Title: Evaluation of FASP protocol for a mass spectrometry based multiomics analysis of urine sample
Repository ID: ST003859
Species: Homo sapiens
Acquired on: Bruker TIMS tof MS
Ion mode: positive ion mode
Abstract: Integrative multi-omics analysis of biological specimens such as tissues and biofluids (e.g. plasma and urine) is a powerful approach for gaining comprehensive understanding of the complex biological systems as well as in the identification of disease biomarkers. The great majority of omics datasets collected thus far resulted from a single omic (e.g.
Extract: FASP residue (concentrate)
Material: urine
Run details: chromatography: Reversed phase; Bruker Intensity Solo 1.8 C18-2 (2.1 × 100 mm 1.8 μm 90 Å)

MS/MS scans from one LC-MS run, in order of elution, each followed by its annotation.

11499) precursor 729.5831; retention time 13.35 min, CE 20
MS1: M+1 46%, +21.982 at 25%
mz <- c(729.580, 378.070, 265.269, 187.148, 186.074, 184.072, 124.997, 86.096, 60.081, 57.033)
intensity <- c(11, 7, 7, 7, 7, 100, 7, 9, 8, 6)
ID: Lipid: SM 36:2;O2 (C41H81N2O6P, [M+H]+). Sum composition; the individual chains are not resolved.
Peak assignments: 184.072: C5H15NO4P+; 124.997: C4HN2O3+; 86.096: C5H12N+; 60.081: C3H10N+; 57.033: C3H5O+

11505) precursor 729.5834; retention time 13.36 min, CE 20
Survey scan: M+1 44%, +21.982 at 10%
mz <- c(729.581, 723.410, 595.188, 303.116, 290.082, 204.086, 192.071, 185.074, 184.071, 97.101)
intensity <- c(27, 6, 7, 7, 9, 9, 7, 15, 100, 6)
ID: Fragments are those of a sphingomyelin. Mass fits SM 36:2;O2, C41H81N2O6P, as [M+H]+. Sum composition; the individual chains are not resolved.
Peak assignments: 729.581: C41H82N2O6P+ (precursor); 184.071: C5H15NO4P+; 97.101: C7H13+

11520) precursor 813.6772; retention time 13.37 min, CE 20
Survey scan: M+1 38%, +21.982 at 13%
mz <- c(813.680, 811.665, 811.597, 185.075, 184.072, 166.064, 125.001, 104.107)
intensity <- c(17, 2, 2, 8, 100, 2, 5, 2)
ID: Level 3: SM 42:2;O2 | C47H93N2O6P | [M+H]+. Sum composition; the individual chains are not resolved.
Peak assignments: 813.680: C47H94N2O6P+ (precursor); 184.072: C5H15NO4P+

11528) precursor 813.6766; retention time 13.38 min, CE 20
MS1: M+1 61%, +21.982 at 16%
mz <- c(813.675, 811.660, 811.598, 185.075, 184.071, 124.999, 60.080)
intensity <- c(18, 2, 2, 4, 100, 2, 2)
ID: sphingomyelin; SM 42:2;O2; C47H93N2O6P; [M+H]+. Only the total of carbons and double bonds is known.
Peak assignments: 813.675: C47H94N2O6P+ (precursor); 184.071: C5H15NO4P+

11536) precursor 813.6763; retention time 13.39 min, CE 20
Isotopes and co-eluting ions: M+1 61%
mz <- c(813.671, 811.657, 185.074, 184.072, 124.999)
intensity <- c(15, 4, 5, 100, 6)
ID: sphingomyelin; SM 42:2;O2; C47H93N2O6P; [M+H]+.
Peak assignments: 813.671: C47H94N2O6P+ (precursor); 184.072: C5H15NO4P+; 124.999: C2H6O4P+

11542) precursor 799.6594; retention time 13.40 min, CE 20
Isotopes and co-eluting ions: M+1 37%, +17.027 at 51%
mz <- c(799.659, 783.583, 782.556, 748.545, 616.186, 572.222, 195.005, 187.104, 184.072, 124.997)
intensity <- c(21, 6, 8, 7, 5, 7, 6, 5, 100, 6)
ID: SM 41:2;O2, C46H91N2O6P, [M+H]+; sphingomyelin by its class-specific fragments.
Peak assignments: 799.659: C46H92N2O6P+ (precursor); 184.072: C5H15NO4P+; 124.997: C4HN2O3+

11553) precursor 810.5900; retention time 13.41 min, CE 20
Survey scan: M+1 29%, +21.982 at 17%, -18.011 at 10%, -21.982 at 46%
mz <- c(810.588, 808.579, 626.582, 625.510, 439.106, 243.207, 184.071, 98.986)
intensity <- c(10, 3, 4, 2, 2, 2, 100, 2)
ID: Fragments are those of a phosphatidylcholine. Mass fits PC 38:4, C46H84NO8P, as [M+H]+. Only the total of carbons and double bonds is known.
Peak assignments: 810.588: C46H85NO8P+ (precursor); 184.071: C5H15NO4P+

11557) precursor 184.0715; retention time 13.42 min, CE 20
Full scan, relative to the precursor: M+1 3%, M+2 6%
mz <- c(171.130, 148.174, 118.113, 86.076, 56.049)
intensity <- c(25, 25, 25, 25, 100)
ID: Composition C5H15NO4P+; not identified further. Possibly formed in the source.
Peak assignments: 56.049: C3H6N+

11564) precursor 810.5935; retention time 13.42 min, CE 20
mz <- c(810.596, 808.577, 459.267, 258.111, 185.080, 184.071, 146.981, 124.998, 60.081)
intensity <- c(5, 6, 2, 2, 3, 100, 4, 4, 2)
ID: C46H85NO8P+; most likely C46H84NO8P as [M+H]+. No structure assigned. Class: Glycerophospholipids.
Peak assignments: 810.596: C46H85NO8P+ (precursor); 184.071: C5H15NO4P+

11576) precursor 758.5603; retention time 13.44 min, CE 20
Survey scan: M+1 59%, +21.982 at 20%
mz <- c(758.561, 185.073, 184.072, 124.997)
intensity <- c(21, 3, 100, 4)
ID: PC 34:2, C42H80NO8P, [M+H]+; phosphatidylcholine by its class-specific fragments.
Peak assignments: 758.561: C42H81NO8P+ (precursor); 184.072: C5H15NO4P+

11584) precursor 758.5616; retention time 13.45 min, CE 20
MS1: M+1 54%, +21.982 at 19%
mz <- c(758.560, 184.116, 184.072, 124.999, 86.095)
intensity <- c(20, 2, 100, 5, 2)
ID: Level 3: PC 34:2 | C42H80NO8P | [M+H]+.
Peak assignments: 758.560: C42H81NO8P+ (precursor); 184.072: C5H15NO4P+; 124.999: C2H6O4P+

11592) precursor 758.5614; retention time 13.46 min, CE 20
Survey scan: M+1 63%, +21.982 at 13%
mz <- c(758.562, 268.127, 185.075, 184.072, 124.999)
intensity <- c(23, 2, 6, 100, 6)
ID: [M+H]+ of PC 34:2, C42H80NO8P (rule-based lipid annotation).
Peak assignments: 758.562: C42H81NO8P+ (precursor); 184.072: C5H15NO4P+; 124.999: C2H6O4P+

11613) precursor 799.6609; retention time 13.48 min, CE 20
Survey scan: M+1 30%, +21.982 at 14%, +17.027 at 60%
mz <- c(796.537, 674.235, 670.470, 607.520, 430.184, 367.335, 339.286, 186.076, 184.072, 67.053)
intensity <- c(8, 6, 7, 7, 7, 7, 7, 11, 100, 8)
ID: Fragments are those of a sphingomyelin. Mass fits SM 41:2;O2, C46H91N2O6P, as [M+H]+.
Peak assignments: 339.286: C21H39O3+; 184.072: C5H15NO4P+; 67.053: C5H7+

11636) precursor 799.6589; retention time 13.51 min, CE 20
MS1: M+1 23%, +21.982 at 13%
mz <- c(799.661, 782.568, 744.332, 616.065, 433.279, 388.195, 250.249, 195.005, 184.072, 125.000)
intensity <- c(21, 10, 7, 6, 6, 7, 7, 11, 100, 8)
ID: [M+H]+ of SM 41:2;O2, C46H91N2O6P (rule-based lipid annotation).
Peak assignments: 799.661: C46H92N2O6P+ (precursor); 433.279: C21H42N2O5P+; 184.072: C5H15NO4P+; 125.000: C2H6O4P+

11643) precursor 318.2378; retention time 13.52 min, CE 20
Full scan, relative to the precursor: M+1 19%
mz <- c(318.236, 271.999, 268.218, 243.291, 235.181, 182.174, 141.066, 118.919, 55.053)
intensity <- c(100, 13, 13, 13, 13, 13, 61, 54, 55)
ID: No confident match or formula.

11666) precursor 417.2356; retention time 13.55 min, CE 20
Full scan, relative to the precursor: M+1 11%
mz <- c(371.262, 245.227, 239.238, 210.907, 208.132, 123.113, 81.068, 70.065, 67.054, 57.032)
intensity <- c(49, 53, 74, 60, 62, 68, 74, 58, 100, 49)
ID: Unassigned.

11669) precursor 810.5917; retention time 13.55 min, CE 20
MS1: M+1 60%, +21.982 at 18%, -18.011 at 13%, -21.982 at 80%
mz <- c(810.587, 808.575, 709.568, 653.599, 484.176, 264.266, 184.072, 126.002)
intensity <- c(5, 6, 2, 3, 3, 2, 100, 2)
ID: Lipid: PC 38:4 (C46H84NO8P, [M+H]+). Only the total of carbons and double bonds is known.
Peak assignments: 810.587: C46H85NO8P+ (precursor); 184.072: C5H15NO4P+

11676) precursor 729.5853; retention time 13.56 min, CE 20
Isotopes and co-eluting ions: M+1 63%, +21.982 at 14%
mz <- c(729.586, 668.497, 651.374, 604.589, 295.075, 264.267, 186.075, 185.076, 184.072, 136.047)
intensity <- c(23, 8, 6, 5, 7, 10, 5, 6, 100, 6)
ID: Level 3: SM 36:2;O2 | C41H81N2O6P | [M+H]+.
Peak assignments: 729.586: C41H82N2O6P+ (precursor); 264.267: C18H34N+; 184.072: C5H15NO4P+

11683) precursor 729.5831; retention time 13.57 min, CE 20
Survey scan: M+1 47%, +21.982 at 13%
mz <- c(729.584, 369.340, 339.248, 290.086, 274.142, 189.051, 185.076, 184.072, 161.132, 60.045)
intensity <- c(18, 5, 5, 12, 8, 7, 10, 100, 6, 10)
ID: [M+H]+ of SM 36:2;O2, C41H81N2O6P (rule-based lipid annotation). Only the total of carbons and double bonds is known.
Peak assignments: 729.584: C41H82N2O6P+ (precursor); 274.142: C16H20NO3+; 189.051: C4H14O6P+; 184.072: C5H15NO4P+; 161.132: C12H17+

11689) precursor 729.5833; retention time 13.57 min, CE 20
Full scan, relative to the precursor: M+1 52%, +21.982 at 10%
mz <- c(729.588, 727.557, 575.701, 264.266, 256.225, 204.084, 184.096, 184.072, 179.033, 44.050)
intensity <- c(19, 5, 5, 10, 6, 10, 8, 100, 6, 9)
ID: SM 36:2;O2, C41H81N2O6P, [M+H]+; sphingomyelin by its class-specific fragments. Only the total of carbons and double bonds is known.
Peak assignments: 729.588: C41H82N2O6P+ (precursor); 256.225: C15H30NO2+; 184.096: C9H14NO3+; 184.072: C5H15NO4P+; 44.050: C2H6N+

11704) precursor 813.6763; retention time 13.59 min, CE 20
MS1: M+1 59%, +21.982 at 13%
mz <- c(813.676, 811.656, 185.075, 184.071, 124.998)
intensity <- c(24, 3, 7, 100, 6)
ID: SM 42:2;O2, C47H93N2O6P, [M+H]+; sphingomyelin by its class-specific fragments. Only the total of carbons and double bonds is known.
Peak assignments: 813.676: C47H94N2O6P+ (precursor); 184.071: C5H15NO4P+; 124.998: C2H6O4P+

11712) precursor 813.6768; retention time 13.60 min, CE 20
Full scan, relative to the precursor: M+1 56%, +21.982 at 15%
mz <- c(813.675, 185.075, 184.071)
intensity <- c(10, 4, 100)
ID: SM 42:2;O2, C47H93N2O6P, [M+H]+; sphingomyelin by its class-specific fragments.
Peak assignments: 813.675: C47H94N2O6P+ (precursor); 184.071: C5H15NO4P+

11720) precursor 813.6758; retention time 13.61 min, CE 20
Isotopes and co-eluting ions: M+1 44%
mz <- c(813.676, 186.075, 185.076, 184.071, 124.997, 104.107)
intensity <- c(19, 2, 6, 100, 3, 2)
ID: Fragments are those of a sphingomyelin. Mass fits SM 42:2;O2, C47H93N2O6P, as [M+H]+. Only the total of carbons and double bonds is known.
Peak assignments: 813.676: C47H94N2O6P+ (precursor); 184.071: C5H15NO4P+

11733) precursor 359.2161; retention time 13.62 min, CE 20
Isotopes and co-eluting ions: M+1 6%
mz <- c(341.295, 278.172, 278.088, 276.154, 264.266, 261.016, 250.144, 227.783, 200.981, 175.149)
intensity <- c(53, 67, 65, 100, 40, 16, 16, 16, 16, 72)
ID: No confident match or formula.

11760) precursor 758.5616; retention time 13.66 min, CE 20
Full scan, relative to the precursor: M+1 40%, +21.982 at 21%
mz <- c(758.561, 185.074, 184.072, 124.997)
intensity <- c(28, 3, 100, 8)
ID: Lipid: PC 34:2 (C42H80NO8P, [M+H]+).
Peak assignments: 758.561: C42H81NO8P+ (precursor); 184.072: C5H15NO4P+

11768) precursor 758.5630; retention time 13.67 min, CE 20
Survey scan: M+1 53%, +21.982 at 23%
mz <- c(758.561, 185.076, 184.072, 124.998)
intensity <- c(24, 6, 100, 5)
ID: phosphatidylcholine; PC 34:2; C42H80NO8P; [M+H]+. Sum composition; the individual chains are not resolved.
Peak assignments: 758.561: C42H81NO8P+ (precursor); 184.072: C5H15NO4P+

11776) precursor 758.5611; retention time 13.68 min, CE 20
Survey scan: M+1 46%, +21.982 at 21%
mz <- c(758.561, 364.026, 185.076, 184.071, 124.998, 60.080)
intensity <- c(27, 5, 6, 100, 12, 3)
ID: phosphatidylcholine; PC 34:2; C42H80NO8P; [M+H]+. Only the total of carbons and double bonds is known.
Peak assignments: 758.561: C42H81NO8P+ (precursor); 184.071: C5H15NO4P+; 124.998: C2H6O4P+

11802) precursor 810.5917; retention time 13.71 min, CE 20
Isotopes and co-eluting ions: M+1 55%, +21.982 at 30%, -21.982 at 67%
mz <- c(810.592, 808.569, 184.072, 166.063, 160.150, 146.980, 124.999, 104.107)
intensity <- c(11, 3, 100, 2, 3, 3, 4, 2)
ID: C46H85NO8P+; most likely C46H84NO8P as [M+H]+. No structure assigned. Class: Glycerophospholipids.
Peak assignments: 810.592: C46H85NO8P+ (precursor); 184.072: C5H15NO4P+

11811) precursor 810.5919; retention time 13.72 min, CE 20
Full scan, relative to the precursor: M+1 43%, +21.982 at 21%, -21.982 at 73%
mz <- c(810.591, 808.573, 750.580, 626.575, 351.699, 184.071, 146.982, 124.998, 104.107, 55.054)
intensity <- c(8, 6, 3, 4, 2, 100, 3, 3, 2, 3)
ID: C46H85NO8P+; most likely C46H84NO8P as [M+H]+. No structure assigned. Class: Glycerophospholipids.
Peak assignments: 810.591: C46H85NO8P+ (precursor); 184.071: C5H15NO4P+

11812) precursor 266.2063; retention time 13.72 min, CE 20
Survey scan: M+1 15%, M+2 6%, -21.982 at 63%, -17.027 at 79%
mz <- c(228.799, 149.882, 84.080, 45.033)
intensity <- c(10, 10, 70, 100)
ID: C14H29NNaO2+; most likely C14H29NO2 as [M+Na]+. No structure assigned. This ion alone may not settle the call.
Peak assignments: 84.080: C5H10N+; 45.033: C2H5O+
